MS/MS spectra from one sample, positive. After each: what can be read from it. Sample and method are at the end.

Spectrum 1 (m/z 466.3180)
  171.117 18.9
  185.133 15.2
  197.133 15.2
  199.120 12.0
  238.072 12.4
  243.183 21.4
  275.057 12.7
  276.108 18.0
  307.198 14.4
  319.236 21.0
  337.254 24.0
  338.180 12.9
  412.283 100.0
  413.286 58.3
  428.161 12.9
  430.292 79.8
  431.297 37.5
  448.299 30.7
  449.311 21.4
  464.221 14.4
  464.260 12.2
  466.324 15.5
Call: The ion is C26H44NO6+. Likely class: Steroids and steroid derivatives. Estimated probability 0.95. Retention 183 s.
Peaks:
- 430.292: C26H40NO4+ (2 H2O lost)
- 413.286: C23H41O6+ (C3H3N lost)
- 412.283: C26H38NO3+ (3 H2O lost)
- 238.072: C11H12NO5+
- 197.133: C15H17+
- 185.133: C14H17+
- 171.117: C13H15+

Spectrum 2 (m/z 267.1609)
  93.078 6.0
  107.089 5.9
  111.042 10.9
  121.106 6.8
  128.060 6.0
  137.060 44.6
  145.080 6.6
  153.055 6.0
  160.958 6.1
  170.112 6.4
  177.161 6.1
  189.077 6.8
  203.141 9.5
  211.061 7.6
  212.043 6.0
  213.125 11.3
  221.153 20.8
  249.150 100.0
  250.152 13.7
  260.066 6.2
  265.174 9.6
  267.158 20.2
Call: The ion is C15H23O4+. Estimated probability 0.97. Retention 223 s.
Peaks:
- 267.158: C15H23O4+ precursor
- 249.150: C15H21O3+ (H2O lost)
- 221.153: C14H21O2+ (CH2O2 lost)
- 213.125: C15H17O+ (3 H2O lost)
- 203.141: C14H19O+ (CH2O2 + H2O lost)
- 153.055: C8H9O3+
- 137.060: C8H9O2+

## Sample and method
Organism or sample type: Cyanobacteria
MS platform: maXis
Preparation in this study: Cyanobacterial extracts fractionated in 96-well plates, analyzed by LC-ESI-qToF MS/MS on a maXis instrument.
Method: LC-ESI-qToF MS/MS, maXis
Dataset: Cyanobacteria
